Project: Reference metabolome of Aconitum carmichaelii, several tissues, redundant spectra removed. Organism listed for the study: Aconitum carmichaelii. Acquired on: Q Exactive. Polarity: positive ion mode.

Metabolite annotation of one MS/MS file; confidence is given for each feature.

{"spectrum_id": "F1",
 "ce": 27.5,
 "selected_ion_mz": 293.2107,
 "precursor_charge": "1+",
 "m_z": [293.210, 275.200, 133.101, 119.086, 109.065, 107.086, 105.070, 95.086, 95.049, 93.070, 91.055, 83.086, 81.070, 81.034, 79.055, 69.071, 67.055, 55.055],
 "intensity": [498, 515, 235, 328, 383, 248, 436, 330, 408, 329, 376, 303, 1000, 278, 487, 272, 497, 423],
 "ann": ["C18H29O3+ (precursor)", "C18H27O2+ (loss of H2O)", "C10H13+", "C9H11+", "C7H9O+", "C8H11+", "C8H9+", "C7H11+", "C6H7O+", "C7H9+", "C7H7+", "C6H11+", "C6H9+", "C5H5O+", "C6H7+", "C5H9+", "C5H7+", "C4H7+"]}
Ion formula C18H29O3+; adduct and structure open. (p = 1.00)

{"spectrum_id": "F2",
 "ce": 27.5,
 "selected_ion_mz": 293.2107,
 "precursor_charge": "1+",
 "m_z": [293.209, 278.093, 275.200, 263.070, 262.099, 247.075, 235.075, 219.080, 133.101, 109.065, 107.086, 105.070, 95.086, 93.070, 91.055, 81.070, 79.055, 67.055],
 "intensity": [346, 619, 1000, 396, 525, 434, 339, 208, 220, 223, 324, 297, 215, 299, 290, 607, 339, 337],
 "ann": ["C18H29O3+ (precursor)", "", "C18H27O2+ (loss of H2O)", "", "", "", "", "", "C10H13+", "C7H9O+", "C8H11+", "C8H9+", "C7H11+", "C7H9+", "C7H7+", "C6H9+", "C6H7+", "C5H7+"]}
Ion formula C18H29O3+; adduct and structure open. (p = 1.00)

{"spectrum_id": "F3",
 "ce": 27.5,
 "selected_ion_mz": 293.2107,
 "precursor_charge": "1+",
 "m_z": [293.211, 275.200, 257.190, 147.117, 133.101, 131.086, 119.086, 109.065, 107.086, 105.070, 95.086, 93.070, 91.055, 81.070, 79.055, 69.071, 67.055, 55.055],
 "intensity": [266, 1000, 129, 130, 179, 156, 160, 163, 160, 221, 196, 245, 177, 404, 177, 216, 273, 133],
 "ann": ["C18H29O3+ (precursor)", "C18H27O2+ (loss of H2O)", "C18H25O+ (loss of 2 H2O)", "C11H15+", "C10H13+", "C10H11+", "C9H11+", "C7H9O+", "C8H11+", "C8H9+", "C7H11+", "C7H9+", "C7H7+", "C6H9+", "C6H7+", "C5H9+", "C5H7+", "C4H7+"]}
Ion C18H29O3+, likely [M+H]+ of C18H28O3; structure open. Likely class: Fatty Acyls. (p = 0.82)

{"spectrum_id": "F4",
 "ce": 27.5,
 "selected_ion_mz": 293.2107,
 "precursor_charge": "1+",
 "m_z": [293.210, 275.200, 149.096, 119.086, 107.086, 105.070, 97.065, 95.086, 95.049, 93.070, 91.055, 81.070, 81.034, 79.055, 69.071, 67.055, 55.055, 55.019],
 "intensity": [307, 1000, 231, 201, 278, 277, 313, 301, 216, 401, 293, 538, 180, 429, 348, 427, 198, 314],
 "ann": ["C18H29O3+ (precursor)", "C18H27O2+ (loss of H2O)", "C10H13O+", "C9H11+", "C8H11+", "C8H9+", "C6H9O+", "C7H11+", "C6H7O+", "C7H9+", "C7H7+", "C6H9+", "C5H5O+", "C6H7+", "C5H9+", "C5H7+", "C4H7+", "C3H3O+"]}
Ion formula C18H29O3+; adduct and structure open. Likely class: Fatty Acyls. (p = 1.00)

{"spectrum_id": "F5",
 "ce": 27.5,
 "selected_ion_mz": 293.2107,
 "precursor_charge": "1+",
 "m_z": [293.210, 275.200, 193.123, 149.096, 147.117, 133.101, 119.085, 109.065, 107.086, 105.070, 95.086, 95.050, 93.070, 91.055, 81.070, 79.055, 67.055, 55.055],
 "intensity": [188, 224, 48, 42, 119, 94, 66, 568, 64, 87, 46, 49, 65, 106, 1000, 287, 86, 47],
 "ann": ["C18H29O3+ (precursor)", "C18H27O2+ (loss of H2O)", "C12H17O2+", "C10H13O+", "C11H15+", "C10H13+", "C9H11+", "C7H9O+", "C8H11+", "C8H9+", "C7H11+", "C6H7O+", "C7H9+", "C7H7+", "C6H9+", "C6H7+", "C5H7+", "C4H7+"]}
Ion formula C18H29O3+; adduct and structure open. Likely class: Fatty Acyls. (p = 1.00)

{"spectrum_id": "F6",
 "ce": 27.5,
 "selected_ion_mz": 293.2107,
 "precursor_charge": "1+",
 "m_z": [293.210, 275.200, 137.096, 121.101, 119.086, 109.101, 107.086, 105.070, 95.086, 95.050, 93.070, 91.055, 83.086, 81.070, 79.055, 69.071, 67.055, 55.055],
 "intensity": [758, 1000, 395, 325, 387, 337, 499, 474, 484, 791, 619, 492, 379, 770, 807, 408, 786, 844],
 "ann": ["C18H29O3+ (precursor)", "C18H27O2+ (loss of H2O)", "C9H13O+", "C9H13+", "C9H11+", "C8H13+", "C8H11+", "C8H9+", "C7H11+", "C6H7O+", "C7H9+", "C7H7+", "C6H11+", "C6H9+", "C6H7+", "C5H9+", "C5H7+", "C4H7+"]}
Ion formula C18H29O3+; adduct and structure open. (p = 0.99)

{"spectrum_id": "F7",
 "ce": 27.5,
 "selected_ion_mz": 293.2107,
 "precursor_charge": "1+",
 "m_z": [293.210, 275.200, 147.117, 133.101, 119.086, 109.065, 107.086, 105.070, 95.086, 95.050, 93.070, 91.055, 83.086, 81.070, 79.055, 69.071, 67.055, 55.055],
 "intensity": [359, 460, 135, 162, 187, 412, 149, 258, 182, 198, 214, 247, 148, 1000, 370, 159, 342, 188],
 "ann": ["C18H29O3+ (precursor)", "C18H27O2+ (loss of H2O)", "C11H15+", "C10H13+", "C9H11+", "C7H9O+", "C8H11+", "C8H9+", "C7H11+", "C6H7O+", "C7H9+", "C7H7+", "C6H11+", "C6H9+", "C6H7+", "C5H9+", "C5H7+", "C4H7+"]}
Ion formula C18H29O3+; adduct and structure open. Likely class: Fatty Acyls. (p = 1.00)

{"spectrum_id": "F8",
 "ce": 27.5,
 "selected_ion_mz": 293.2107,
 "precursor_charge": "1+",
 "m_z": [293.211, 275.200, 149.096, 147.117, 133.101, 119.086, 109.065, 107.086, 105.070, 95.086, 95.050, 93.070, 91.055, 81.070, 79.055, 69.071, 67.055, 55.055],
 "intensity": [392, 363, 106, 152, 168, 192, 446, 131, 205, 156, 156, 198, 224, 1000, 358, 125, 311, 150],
 "ann": ["C18H29O3+ (precursor)", "C18H27O2+ (loss of H2O)", "C10H13O+", "C11H15+", "C10H13+", "C9H11+", "C7H9O+", "C8H11+", "C8H9+", "C7H11+", "C6H7O+", "C7H9+", "C7H7+", "C6H9+", "C6H7+", "C5H9+", "C5H7+", "C4H7+"]}
Ion formula C18H29O3+; adduct and structure open. Likely class: Fatty Acyls. (p = 1.00)

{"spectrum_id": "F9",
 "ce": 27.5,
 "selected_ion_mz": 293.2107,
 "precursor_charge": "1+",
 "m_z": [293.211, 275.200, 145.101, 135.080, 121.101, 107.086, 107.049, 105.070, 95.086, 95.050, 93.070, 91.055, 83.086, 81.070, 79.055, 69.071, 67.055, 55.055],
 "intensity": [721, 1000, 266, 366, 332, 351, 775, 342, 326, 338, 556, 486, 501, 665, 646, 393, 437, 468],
 "ann": ["C18H29O3+ (precursor)", "C18H27O2+ (loss of H2O)", "C11H13+", "C9H11O+", "C9H13+", "C8H11+", "C7H7O+", "C8H9+", "C7H11+", "C6H7O+", "C7H9+", "C7H7+", "C6H11+", "C6H9+", "C6H7+", "C5H9+", "C5H7+", "C4H7+"]}
Ion formula C18H29O3+; adduct and structure open. Likely class: Fatty Acyls. (p = 1.00)

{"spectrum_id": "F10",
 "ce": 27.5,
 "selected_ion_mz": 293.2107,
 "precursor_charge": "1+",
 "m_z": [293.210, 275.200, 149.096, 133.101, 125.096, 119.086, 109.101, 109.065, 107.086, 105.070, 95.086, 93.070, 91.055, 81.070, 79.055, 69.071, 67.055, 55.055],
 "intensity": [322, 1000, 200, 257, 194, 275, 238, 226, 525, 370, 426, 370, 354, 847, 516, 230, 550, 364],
 "ann": ["C18H29O3+ (precursor)", "C18H27O2+ (loss of H2O)", "C10H13O+", "C10H13+", "C8H13O+", "C9H11+", "C8H13+", "C7H9O+", "C8H11+", "C8H9+", "C7H11+", "C7H9+", "C7H7+", "C6H9+", "C6H7+", "C5H9+", "C5H7+", "C4H7+"]}
Ion formula C18H29O3+; adduct and structure open. Likely class: Fatty Acyls. (p = 1.00)

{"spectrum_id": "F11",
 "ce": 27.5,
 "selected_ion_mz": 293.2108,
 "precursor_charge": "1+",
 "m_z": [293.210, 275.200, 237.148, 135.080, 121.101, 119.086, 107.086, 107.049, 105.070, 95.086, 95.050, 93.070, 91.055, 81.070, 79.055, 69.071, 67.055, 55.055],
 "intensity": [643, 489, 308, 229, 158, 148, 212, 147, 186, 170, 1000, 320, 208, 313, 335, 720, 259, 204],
 "ann": ["C18H29O3+ (precursor)", "C18H27O2+ (loss of H2O)", "C14H21O3+ (loss of C4H8)", "C9H11O+", "C9H13+", "C9H11+", "C8H11+", "C7H7O+", "C8H9+", "C7H11+", "C6H7O+", "C7H9+", "C7H7+", "C6H9+", "C6H7+", "C5H9+", "C5H7+", "C4H7+"]}
Ion formula C18H29O3+; adduct and structure open. Likely class: Fatty Acyls. (p = 1.00)

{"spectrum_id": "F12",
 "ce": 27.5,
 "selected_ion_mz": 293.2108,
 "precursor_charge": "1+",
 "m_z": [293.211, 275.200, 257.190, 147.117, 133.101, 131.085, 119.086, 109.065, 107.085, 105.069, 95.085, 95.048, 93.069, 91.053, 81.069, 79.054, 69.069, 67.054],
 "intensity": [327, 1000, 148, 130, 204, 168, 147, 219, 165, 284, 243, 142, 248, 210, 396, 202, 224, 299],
 "ann": ["C18H29O3+ (precursor)", "C18H27O2+ (loss of H2O)", "C18H25O+ (loss of 2 H2O)", "C11H15+", "C10H13+", "C10H11+", "C9H11+", "C7H9O+", "", "", "C7H11+", "C6H7O+", "C7H9+", "C7H7+", "C6H9+", "C6H7+", "C5H9+", "C5H7+"]}
Ion C18H29O3+, likely [M+H]+ of C18H28O3; structure open. (p = 0.82)

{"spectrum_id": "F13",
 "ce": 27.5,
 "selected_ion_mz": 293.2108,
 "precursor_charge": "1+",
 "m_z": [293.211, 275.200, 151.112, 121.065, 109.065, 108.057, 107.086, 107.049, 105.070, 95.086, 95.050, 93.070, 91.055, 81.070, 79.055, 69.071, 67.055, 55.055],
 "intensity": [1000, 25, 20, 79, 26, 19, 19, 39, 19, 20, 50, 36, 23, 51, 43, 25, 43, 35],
 "ann": ["C18H29O3+ (precursor)", "C18H27O2+ (loss of H2O)", "C10H15O+", "C8H9O+", "C7H9O+", "C7H8O+•", "C8H11+", "C7H7O+", "C8H9+", "C7H11+", "C6H7O+", "C7H9+", "C7H7+", "C6H9+", "C6H7+", "C5H9+", "C5H7+", "C4H7+"]}
Ion formula C18H29O3+; adduct and structure open. Likely class: Fatty Acyls. (p = 1.00)

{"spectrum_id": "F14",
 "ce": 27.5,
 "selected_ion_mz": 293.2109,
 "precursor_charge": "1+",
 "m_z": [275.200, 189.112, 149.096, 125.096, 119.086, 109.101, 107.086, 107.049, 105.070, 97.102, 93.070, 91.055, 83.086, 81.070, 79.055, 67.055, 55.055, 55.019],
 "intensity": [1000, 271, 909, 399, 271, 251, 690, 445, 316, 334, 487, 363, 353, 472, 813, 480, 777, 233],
 "ann": ["C18H27O2+ (loss of H2O)", "", "C10H13O+", "C8H13O+", "C9H11+", "C8H13+", "C8H11+", "C7H7O+", "C8H9+", "C7H13+", "C7H9+", "C7H7+", "C6H11+", "C6H9+", "C6H7+", "C5H7+", "C4H7+", "C3H3O+"]}
Ion C18H29O3+, likely [M+H]+ of C18H28O3; structure open. (p = 0.77)

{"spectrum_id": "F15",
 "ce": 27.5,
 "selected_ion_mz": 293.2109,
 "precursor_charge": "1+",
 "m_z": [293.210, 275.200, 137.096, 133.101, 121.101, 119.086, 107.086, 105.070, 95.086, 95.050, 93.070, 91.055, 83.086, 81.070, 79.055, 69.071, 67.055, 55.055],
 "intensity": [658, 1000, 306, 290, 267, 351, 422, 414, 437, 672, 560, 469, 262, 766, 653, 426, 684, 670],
 "ann": ["C18H29O3+ (precursor)", "C18H27O2+ (loss of H2O)", "C9H13O+", "C10H13+", "C9H13+", "C9H11+", "C8H11+", "C8H9+", "C7H11+", "C6H7O+", "C7H9+", "C7H7+", "C6H11+", "C6H9+", "C6H7+", "C5H9+", "C5H7+", "C4H7+"]}
Ion formula C18H29O3+; adduct and structure open. Likely class: Fatty Acyls. (p = 1.00)

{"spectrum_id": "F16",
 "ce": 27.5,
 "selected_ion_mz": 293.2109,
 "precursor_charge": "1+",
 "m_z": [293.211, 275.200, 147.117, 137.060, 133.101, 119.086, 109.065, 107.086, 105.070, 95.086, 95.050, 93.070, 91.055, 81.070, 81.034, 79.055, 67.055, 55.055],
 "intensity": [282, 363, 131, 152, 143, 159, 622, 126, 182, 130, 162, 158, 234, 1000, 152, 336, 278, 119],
 "ann": ["C18H29O3+ (precursor)", "C18H27O2+ (loss of H2O)", "C11H15+", "C8H9O2+", "C10H13+", "C9H11+", "C7H9O+", "C8H11+", "C8H9+", "C7H11+", "C6H7O+", "C7H9+", "C7H7+", "C6H9+", "C5H5O+", "C6H7+", "C5H7+", "C4H7+"]}
Ion formula C18H29O3+; adduct and structure open. (p = 1.00)

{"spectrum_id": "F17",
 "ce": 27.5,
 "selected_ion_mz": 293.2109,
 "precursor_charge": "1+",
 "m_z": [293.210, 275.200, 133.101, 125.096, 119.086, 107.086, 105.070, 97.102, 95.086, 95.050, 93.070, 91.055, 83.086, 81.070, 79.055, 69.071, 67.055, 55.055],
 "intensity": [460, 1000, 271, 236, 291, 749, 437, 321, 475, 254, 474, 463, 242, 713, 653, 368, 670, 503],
 "ann": ["C18H29O3+ (precursor)", "C18H27O2+ (loss of H2O)", "C10H13+", "C8H13O+", "C9H11+", "C8H11+", "C8H9+", "C7H13+", "C7H11+", "C6H7O+", "C7H9+", "C7H7+", "C6H11+", "C6H9+", "C6H7+", "C5H9+", "C5H7+", "C4H7+"]}
Ion formula C18H29O3+; adduct and structure open. Likely class: Fatty Acyls. (p = 1.00)

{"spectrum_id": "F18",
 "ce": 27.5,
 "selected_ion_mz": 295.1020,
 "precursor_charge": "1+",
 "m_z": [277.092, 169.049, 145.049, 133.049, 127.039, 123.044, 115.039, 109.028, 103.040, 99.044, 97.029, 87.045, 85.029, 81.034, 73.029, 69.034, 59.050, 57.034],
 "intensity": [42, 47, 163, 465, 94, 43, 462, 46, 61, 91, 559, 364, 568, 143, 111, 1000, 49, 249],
 "ann": ["C11H17O8+ (loss of H2O)", "C8H9O4+", "C6H9O4+", "C5H9O4+", "C6H7O3+", "C7H7O2+", "C5H7O3+", "C6H5O2+", "C4H7O3+", "C5H7O2+", "C5H5O2+", "C4H7O2+", "C4H5O2+", "C5H5O+", "C3H5O2+", "C4H5O+", "C3H7O+", "C3H5O+"]}
Ion formula C11H19O9+; adduct and structure open. (p = 1.00)

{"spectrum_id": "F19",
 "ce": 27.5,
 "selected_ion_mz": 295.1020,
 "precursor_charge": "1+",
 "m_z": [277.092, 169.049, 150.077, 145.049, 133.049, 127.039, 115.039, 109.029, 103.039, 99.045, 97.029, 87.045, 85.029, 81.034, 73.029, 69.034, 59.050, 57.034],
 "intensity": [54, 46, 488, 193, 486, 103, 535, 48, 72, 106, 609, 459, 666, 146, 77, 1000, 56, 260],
 "ann": ["C11H17O8+ (loss of H2O)", "C8H9O4+", "", "C6H9O4+", "C5H9O4+", "C6H7O3+", "C5H7O3+", "C6H5O2+", "C4H7O3+", "C5H7O2+", "C5H5O2+", "C4H7O2+", "C4H5O2+", "C5H5O+", "C3H5O2+", "C4H5O+", "C3H7O+", "C3H5O+"]}
Ion formula C11H19O9+; adduct and structure open. (p = 1.00)

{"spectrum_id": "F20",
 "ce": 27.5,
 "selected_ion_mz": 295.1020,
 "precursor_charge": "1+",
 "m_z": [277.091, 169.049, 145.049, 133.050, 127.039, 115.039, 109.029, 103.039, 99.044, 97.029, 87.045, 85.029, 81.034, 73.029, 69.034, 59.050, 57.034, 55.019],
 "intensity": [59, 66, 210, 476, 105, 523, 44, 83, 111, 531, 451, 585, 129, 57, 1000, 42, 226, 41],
 "ann": ["C11H17O8+ (loss of H2O)", "C8H9O4+", "C6H9O4+", "C5H9O4+", "C6H7O3+", "C5H7O3+", "C6H5O2+", "C4H7O3+", "C5H7O2+", "C5H5O2+", "C4H7O2+", "C4H5O2+", "C5H5O+", "C3H5O2+", "C4H5O+", "C3H7O+", "C3H5O+", "C3H3O+"]}
Ion formula C11H19O9+; adduct and structure open. (p = 1.00)
